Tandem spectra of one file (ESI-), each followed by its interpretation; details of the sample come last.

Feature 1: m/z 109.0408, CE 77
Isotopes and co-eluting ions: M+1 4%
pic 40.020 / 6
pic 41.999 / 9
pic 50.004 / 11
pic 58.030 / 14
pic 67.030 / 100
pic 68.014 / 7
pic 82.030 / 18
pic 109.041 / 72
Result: C5H5N2O-; most likely C5H6N2O as [M-H]-. No structure assigned. Estimated probability 0.99. tR 19.0 min.
Fragment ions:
  109.041 precursor
  82.030 C4H4NO- (HCN lost)
  68.014 C3H2NO- (C2H3N lost)
  67.030 C3H3N2- (C2H2O lost)
  50.004 C3N- (C2H5NO lost)
  41.999 CNO- (C4H5N lost)
  40.020 C2H2N- (C3H3NO lost)
Structure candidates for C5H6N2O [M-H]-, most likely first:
  N-[(Z)-2-cyanoethenyl]acetamide, CC(=O)NC=CC#N: 0.31
  N-(1-cyanoethenyl)acetamide, C=C(C#N)NC(C)=O: 0.12
  1-Acetylimidazole, CC(=O)n1ccnc1: 0.04
  something else: 0.53

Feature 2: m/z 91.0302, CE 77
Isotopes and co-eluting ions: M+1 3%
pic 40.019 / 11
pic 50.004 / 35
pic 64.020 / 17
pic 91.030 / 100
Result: Composition C5H3N2-; not identified further. Estimated probability 1.00. tR 19.0 min.
Fragment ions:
  91.030 precursor
  64.020 C4H2N- (HCN lost)
  50.004 C3N- (C2H3N lost)

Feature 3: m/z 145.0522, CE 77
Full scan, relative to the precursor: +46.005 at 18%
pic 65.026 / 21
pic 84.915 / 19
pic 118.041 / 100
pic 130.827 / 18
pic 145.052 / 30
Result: C7H5N4-; most likely C7H6N4 as [M-H]-. No structure assigned. Estimated probability 0.91. tR 19.0 min.
Fragment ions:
  145.052 precursor
  118.041 C6H4N3- (HCN lost)

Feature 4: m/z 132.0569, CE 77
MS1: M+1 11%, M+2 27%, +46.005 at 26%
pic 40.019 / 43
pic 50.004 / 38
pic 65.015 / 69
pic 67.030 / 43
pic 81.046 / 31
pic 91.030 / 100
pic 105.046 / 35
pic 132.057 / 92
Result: Composition C7H6N3-; not identified further. Estimated probability 1.00. tR 19.0 min.
Fragment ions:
  132.057 precursor
  105.046 C6H5N2- (HCN lost)
  91.030 C5H3N2- (C2H3N lost)
  67.030 C3H3N2- (C4H3N lost)
  65.015 C3HN2- (C4H5N lost)
  50.004 C3N- (C4H6N2 lost)
  40.019 C2H2N- (C5H4N2 lost)

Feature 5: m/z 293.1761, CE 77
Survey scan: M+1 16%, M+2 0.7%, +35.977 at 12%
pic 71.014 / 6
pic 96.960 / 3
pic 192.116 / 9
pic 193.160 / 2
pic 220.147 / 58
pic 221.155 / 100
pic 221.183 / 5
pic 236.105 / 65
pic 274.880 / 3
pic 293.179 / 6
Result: Not annotated. tR 19.0 min.

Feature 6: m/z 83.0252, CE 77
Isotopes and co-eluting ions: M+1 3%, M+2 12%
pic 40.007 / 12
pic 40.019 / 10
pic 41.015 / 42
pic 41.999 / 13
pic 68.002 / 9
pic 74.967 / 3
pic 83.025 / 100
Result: Composition C3H3N2O-; not identified further. Estimated probability 1.00. tR 19.0 min.
Fragment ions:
  83.025 precursor
  68.002 C2N2O-•
  41.999 CNO- (C2H3N lost)
  40.019 C2H2N- (HNCO lost)

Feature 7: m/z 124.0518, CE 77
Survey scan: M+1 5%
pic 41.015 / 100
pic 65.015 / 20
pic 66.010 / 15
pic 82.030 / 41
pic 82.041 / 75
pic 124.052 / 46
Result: Composition C5H6N3O-; not identified further. Estimated probability 1.00. tR 19.0 min.
Fragment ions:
  124.052 precursor
  82.041 C3H4N3- (C2H2O lost)
  82.030 C4H4NO- (CH2N2 lost)
  65.015 C3HN2- (C2H5NO lost)

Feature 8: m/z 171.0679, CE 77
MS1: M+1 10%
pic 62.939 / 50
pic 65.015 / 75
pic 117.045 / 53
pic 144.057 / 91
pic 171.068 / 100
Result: C9H7N4-; most likely C9H8N4 as [M-H]-. No structure assigned. Estimated probability 0.90. tR 19.0 min.
Fragment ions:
  171.068 precursor
  144.057 C8H6N3- (HCN lost)
  117.045 C7H5N2- (C2H2N2 lost)
  65.015 C3HN2-
Structure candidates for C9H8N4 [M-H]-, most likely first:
  C=C1CC(C)=NC(C#N)=C(C#N)N1: 0.06
  2-(2,3-diaminophenyl)propanedinitrile, N#CC(C#N)c1cccc(N)c1N: 0.04
  something else: 0.90

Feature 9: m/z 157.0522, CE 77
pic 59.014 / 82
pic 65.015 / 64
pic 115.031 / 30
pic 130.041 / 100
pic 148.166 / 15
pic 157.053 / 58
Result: C8H5N4-; most likely C8H6N4 as [M-H]-. No structure assigned. Estimated probability 0.93. tR 19.0 min.
Fragment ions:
  157.053 precursor
  130.041 C7H4N3- (HCN lost)
  65.015 C3HN2- (C5H4N2 lost)
Structure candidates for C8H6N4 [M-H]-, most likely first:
  [3-(cyanoamino)phenyl]cyanamide, N#CNc1cccc(NC#N)c1: 0.06
  [2-(cyanoamino)phenyl]cyanamide, N#CNc1ccccc1NC#N: 0.06
  quinoxaline-2,3-diimine, N=C1N=c2ccccc2=NC1=N: 0.05
  [4-(cyanoamino)phenyl]cyanamide, N#CNc1ccc(NC#N)cc1: 0.04
  something else: 0.79

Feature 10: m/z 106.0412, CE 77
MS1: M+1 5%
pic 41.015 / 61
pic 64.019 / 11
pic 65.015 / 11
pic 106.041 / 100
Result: C5H4N3-; most likely C5H5N3 as [M-H]-. No structure assigned. Estimated probability 0.90. tR 19.0 min.
Fragment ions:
  106.041 precursor
  65.015 C3HN2- (C2H3N lost)
  64.019 C4H2N- (CH2N2 lost)
Structure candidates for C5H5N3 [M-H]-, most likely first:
  5-ethynyl-1H-imidazol-2-amine, C#Cc1cnc(N)[nH]1: 0.10
  CC(CC#N)=NC#N (in silico): 0.04
  something else: 0.86

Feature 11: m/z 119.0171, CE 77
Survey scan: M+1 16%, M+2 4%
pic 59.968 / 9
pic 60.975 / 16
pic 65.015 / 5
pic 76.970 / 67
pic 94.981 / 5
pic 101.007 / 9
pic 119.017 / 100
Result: No annotation. tR 19.0 min.

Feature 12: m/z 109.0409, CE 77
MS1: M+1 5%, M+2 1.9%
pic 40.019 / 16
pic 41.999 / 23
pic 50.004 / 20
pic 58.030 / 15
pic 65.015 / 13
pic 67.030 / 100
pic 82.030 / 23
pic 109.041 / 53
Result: C5H5N2O-; most likely C5H6N2O as [M-H]-. No structure assigned. Estimated probability 0.99. tR 19.0 min.
Fragment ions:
  109.041 precursor
  82.030 C4H4NO- (HCN lost)
  67.030 C3H3N2- (C2H2O lost)
  65.015 C3HN2- (C2H4O lost)
  50.004 C3N- (C2H5NO lost)
  41.999 CNO- (C4H5N lost)
  40.019 C2H2N- (C3H3NO lost)
Structure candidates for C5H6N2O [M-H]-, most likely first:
  N-[(Z)-2-cyanoethenyl]acetamide, CC(=O)NC=CC#N: 0.30
  N-(1-cyanoethenyl)acetamide, C=C(C#N)NC(C)=O: 0.08
  something else: 0.62

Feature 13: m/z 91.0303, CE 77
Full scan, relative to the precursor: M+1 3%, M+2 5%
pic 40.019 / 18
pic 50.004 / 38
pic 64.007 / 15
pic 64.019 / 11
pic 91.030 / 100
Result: Composition C5H3N2-; not identified further. Estimated probability 1.00. tR 19.0 min.
Fragment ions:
  91.030 precursor
  64.019 C4H2N- (HCN lost)
  64.007 C3N2-•
  50.004 C3N- (C2H3N lost)

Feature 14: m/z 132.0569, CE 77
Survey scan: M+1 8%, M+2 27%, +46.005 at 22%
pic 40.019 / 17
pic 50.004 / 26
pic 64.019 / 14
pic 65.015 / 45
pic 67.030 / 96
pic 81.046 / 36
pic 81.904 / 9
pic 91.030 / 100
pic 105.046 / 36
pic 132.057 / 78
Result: C7H6N3-; most likely C7H7N3 as [M-H]-. No structure assigned. Estimated probability 0.99. tR 19.1 min.
Fragment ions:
  132.057 precursor
  105.046 C6H5N2- (HCN lost)
  91.030 C5H3N2- (C2H3N lost)
  67.030 C3H3N2- (C4H3N lost)
  65.015 C3HN2- (C4H5N lost)
  64.019 C4H2N- (C3H4N2 lost)
  50.004 C3N- (C4H6N2 lost)
  40.019 C2H2N- (C5H4N2 lost)
Structure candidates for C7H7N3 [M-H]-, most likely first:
  imidazo[1,2-a]pyridin-5-amine, Nc1cccc2nccn12: 0.09
  1-(1H-pyrrol-2-yl)imidazole, c1c[nH]c(-n2ccnc2)c1: 0.08
  1-(1H-pyrrol-3-yl)imidazole, c1cn(-c2cc[nH]c2)cn1: 0.03
  something else: 0.80

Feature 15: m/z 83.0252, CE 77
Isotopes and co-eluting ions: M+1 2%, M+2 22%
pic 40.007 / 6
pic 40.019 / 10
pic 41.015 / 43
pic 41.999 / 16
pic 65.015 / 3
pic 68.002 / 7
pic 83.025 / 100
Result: Composition C3H3N2O-; not identified further. Estimated probability 1.00. tR 19.1 min.
Fragment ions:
  83.025 precursor
  68.002 C2N2O-•
  65.015 C3HN2- (H2O lost)
  41.999 CNO- (C2H3N lost)
  40.019 C2H2N- (HNCO lost)

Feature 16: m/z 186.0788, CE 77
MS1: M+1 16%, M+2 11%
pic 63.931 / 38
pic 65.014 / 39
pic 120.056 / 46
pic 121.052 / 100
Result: Composition C9H8N5-; not identified further. Estimated probability 0.95. tR 19.1 min.
Fragment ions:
  121.052 C5H5N4- (C4H3N lost)
  65.014 C3HN2-

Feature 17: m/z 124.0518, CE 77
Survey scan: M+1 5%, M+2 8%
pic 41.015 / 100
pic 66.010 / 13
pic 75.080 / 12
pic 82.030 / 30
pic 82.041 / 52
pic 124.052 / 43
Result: Composition C5H6N3O-; not identified further. Estimated probability 1.00. tR 19.1 min.
Fragment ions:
  124.052 precursor
  82.041 C3H4N3- (C2H2O lost)
  82.030 C4H4NO- (CH2N2 lost)

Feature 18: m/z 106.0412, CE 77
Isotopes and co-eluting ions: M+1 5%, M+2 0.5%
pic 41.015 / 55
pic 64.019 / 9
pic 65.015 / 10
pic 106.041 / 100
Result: C5H4N3-; most likely C5H5N3 as [M-H]-. No structure assigned. Estimated probability 0.90. tR 19.1 min.
Fragment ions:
  106.041 precursor
  65.015 C3HN2- (C2H3N lost)
  64.019 C4H2N- (CH2N2 lost)
Structure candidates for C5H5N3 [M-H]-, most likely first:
  5-ethynyl-1H-imidazol-2-amine, C#Cc1cnc(N)[nH]1: 0.10
  CC(CC#N)=NC#N (in silico): 0.04
  something else: 0.86

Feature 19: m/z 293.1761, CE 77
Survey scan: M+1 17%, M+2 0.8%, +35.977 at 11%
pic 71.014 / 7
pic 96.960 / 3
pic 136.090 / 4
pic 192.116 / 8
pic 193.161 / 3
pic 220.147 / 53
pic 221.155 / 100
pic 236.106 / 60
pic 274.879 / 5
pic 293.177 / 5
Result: Not annotated. tR 19.1 min.

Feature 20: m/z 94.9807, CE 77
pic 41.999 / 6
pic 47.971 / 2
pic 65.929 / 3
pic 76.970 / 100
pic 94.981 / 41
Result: Composition CH3O3S-; not identified further. Estimated probability 0.92. tR 19.1 min.
Fragment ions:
  94.981 precursor
  76.970 CHO2S- (H2O lost)
Structure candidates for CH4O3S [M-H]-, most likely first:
  C=S(=O)(O)O: 0.08
  Methanesulfonic acid, CS(=O)(=O)O: 0.05
  hydroxymethanesulfinic acid, O=S(O)CO: 0.03
  something else: 0.84

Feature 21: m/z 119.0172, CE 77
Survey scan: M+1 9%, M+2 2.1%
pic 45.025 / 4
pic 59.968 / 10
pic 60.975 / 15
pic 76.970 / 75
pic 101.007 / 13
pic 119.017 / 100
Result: Best ion formula, uncertain: C4H7O2S-. Likely class: Sulfonyls. Estimated probability 0.51. tR 19.1 min.
Fragment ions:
  119.017 precursor
  101.007 C4H5OS- (H2O lost)
  76.970 CHO2S- (C3H6 lost)
  60.975 CHOS- (C3H6O lost)

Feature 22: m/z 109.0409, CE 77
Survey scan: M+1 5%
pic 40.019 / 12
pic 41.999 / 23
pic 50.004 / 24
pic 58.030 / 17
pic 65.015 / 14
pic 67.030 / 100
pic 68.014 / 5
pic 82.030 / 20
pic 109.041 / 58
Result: C5H5N2O-; most likely C5H6N2O as [M-H]-. No structure assigned. Estimated probability 0.99. tR 19.1 min.
Fragment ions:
  109.041 precursor
  82.030 C4H4NO- (HCN lost)
  68.014 C3H2NO- (C2H3N lost)
  67.030 C3H3N2- (C2H2O lost)
  65.015 C3HN2- (C2H4O lost)
  50.004 C3N- (C2H5NO lost)
  41.999 CNO- (C4H5N lost)
  40.019 C2H2N- (C3H3NO lost)
Structure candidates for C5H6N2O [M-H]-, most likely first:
  N-[(Z)-2-cyanoethenyl]acetamide, CC(=O)NC=CC#N: 0.30
  N-(1-cyanoethenyl)acetamide, C=C(C#N)NC(C)=O: 0.08
  something else: 0.62

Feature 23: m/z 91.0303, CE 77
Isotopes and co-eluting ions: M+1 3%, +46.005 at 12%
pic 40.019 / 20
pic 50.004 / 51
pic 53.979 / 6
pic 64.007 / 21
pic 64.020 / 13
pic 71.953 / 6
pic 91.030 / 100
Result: Composition C5H3N2-; not identified further. Estimated probability 1.00. tR 19.1 min.
Fragment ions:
  91.030 precursor
  64.020 C4H2N- (HCN lost)
  64.007 C3N2-•
  50.004 C3N- (C2H3N lost)

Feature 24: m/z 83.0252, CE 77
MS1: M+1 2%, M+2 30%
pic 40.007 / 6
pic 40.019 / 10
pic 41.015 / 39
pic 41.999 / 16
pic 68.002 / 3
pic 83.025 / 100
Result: Composition C3H3N2O-; not identified further. Estimated probability 1.00. tR 19.1 min.
Fragment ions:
  83.025 precursor
  41.999 CNO- (C2H3N lost)
  40.019 C2H2N- (HNCO lost)

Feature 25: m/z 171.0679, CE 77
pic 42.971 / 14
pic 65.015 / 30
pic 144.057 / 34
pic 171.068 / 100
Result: C9H7N4-; most likely C9H8N4 as [M-H]-. No structure assigned. Estimated probability 0.91. tR 19.1 min.
Fragment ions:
  171.068 precursor
  144.057 C8H6N3- (HCN lost)
  65.015 C3HN2-

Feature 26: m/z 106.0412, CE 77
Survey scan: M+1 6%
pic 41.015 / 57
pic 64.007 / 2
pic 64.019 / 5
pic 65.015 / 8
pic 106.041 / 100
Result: Composition C5H4N3-; not identified further. Estimated probability 1.00. tR 19.1 min.
Fragment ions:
  106.041 precursor
  65.015 C3HN2- (C2H3N lost)
  64.019 C4H2N- (CH2N2 lost)

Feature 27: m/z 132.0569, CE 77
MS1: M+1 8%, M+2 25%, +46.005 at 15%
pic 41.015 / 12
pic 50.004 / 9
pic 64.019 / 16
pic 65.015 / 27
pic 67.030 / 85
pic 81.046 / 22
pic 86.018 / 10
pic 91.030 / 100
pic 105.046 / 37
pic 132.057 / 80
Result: Composition C7H6N3-; not identified further. Estimated probability 1.00. tR 19.1 min.
Fragment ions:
  132.057 precursor
  105.046 C6H5N2- (HCN lost)
  91.030 C5H3N2- (C2H3N lost)
  67.030 C3H3N2- (C4H3N lost)
  65.015 C3HN2- (C4H5N lost)
  64.019 C4H2N- (C3H4N2 lost)
  50.004 C3N- (C4H6N2 lost)

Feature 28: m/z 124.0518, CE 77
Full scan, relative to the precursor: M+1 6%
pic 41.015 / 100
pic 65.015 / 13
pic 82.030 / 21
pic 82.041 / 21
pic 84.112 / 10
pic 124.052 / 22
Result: Composition C5H6N3O-; not identified further. Estimated probability 1.00. tR 19.1 min.
Fragment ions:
  124.052 precursor
  82.041 C3H4N3- (C2H2O lost)
  82.030 C4H4NO- (CH2N2 lost)
  65.015 C3HN2- (C2H5NO lost)

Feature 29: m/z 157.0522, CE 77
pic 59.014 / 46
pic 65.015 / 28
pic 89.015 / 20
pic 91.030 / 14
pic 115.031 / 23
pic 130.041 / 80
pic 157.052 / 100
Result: C8H5N4-; most likely C8H6N4 as [M-H]-. No structure assigned. Estimated probability 0.92. tR 19.1 min.
Fragment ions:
  157.052 precursor
  130.041 C7H4N3- (HCN lost)
  91.030 C5H3N2- (C3H2N2 lost)
  65.015 C3HN2- (C5H4N2 lost)
Structure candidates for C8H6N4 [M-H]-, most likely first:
  [3-(cyanoamino)phenyl]cyanamide, N#CNc1cccc(NC#N)c1: 0.06
  [2-(cyanoamino)phenyl]cyanamide, N#CNc1ccccc1NC#N: 0.06
  quinoxaline-2,3-diimine, N=C1N=c2ccccc2=NC1=N: 0.05
  [4-(cyanoamino)phenyl]cyanamide, N#CNc1ccc(NC#N)cc1: 0.04
  something else: 0.79

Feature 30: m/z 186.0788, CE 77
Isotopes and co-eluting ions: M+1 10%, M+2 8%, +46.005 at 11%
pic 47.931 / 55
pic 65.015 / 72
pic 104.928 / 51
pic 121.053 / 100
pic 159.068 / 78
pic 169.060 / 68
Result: C9H8N5-; most likely C9H9N5 as [M-H]-. No structure assigned. Estimated probability 0.91. tR 19.1 min.
Fragment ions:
  159.068 C8H7N4- (HCN lost)
  121.053 C5H5N4- (C4H3N lost)
  65.015 C3HN2-

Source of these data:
Organism: Escherichia coli
Acquired on: Thermo Orbitrap Exploris 240
Preparation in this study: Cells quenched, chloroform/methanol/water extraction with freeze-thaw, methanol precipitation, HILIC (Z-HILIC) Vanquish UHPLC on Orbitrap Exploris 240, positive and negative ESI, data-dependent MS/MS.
Sample: dose: 4x MIC; strain: clinical isolate; time: 4 h; material: bacterial cell pellet
Title: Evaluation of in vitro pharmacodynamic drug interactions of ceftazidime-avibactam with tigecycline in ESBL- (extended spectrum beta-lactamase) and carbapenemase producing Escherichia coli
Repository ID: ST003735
